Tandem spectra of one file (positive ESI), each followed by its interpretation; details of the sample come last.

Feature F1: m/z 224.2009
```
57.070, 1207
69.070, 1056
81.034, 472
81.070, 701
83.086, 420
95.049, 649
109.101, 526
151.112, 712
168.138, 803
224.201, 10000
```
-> Fragment formulas: 69.070 C5H9+, 57.070 C4H9+. C14H25NO, seen as [M+H]+. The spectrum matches Pellitorine, CCCCCC=CC=CC(=O)NCC(C)C (MSI level 2). RT 6.0 min.

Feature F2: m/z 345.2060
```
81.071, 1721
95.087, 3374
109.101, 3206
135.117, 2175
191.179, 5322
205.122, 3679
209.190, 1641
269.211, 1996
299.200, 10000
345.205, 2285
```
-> Main product ions: 299.200 C20H27O2+, 191.179 C14H23+. The ion is C21H29O4+. RT 6.1 min.

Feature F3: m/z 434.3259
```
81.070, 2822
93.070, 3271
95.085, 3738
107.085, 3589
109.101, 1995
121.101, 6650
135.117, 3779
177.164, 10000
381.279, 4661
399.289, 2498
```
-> Fragments: 381.279 C26H37O2+, 177.164 C13H21+, 121.101 C9H13+. The ion is C26H44NO4+. RT 6.2 min.

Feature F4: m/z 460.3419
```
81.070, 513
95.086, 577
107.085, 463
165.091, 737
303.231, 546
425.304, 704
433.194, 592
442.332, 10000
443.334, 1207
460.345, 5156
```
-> Fragment formulas: 442.332 C28H44NO3+, 425.304 C28H41O3+, 165.091 C10H13O2+. The ion is C28H46NO4+. RT 6.2 min.

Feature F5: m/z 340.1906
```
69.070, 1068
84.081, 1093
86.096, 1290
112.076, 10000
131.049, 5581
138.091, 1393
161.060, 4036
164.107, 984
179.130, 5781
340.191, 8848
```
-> Fragment formulas: 131.049 C9H7O+, 112.076 C6H10NO+. The ion is C21H26NO3+. Class: Benzodioxoles. RT 6.3 min.

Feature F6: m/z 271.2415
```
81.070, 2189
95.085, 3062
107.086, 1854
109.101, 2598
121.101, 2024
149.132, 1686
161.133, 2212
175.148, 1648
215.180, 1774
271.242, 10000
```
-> Main product ions: 109.101 C8H13+, 95.085 C7H11+. The ion is C20H31+. RT 6.4 min.

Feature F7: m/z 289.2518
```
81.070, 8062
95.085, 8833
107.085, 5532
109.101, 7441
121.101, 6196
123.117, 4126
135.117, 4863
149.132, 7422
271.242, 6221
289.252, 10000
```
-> Assigned ions: 271.242 C20H31+, 149.132 C11H17+, 121.101 C9H13+, 109.101 C8H13+, 95.085 C7H11+, 81.070 C6H9+. The ion is C20H33O+. RT 6.4 min.

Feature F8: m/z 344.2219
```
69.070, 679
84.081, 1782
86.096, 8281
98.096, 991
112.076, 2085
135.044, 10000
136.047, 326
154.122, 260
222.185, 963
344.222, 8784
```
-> Peaks explained: 135.044 C8H7O2+, 112.076 C6H10NO+, 86.096 C5H12N+. Putatively Piperolein B (C21H29NO3, [M+H]+): O=C(CCCCCCC=Cc1ccc2c(c1)OCO2)N1CCCCC1. Compound class: Organoheterocyclic compounds > Benzodioxoles. RT 6.6 min.

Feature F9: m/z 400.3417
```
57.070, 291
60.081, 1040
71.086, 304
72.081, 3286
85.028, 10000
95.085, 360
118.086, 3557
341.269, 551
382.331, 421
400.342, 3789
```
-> [M+H]+ of CAR 16:0, C23H45NO4 (rule-based lipid annotation). RT 6.8 min.

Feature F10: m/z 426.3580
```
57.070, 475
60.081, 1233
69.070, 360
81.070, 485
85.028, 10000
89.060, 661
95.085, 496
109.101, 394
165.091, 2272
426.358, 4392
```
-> Assigned ions: 165.091 C10H13O2+, 85.028 C4H5O2+, 60.081 C3H10N+. Lipid: CAR 18:1 (C25H47NO4, [M+H]+). RT 7.0 min.

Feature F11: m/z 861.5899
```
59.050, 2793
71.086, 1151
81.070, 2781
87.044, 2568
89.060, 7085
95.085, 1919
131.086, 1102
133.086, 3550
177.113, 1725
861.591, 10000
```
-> C44H86NaO14+; most likely C44H86O14 as [M+Na]+. No structure assigned. Another ion of the same compound would help confirm this. RT 8.9 min.

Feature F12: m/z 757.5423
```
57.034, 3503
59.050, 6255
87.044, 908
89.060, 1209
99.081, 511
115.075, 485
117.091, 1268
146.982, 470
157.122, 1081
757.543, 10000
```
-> C40H78NaO11+; most likely C40H78O11 as [M+Na]+. No structure assigned. Class: Glycerolipids. Another ion of the same compound would help confirm this. RT 9.4 min.

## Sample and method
Organism: Homo sapiens
Mass spectrometer: Q Exactive
Study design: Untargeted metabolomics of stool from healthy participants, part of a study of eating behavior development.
Clinical group: healthy
Method: C18 RP-UHPLC, Q Exactive, positive mode
Extract: ethanol-water (9:1)
Material: stool
Dataset: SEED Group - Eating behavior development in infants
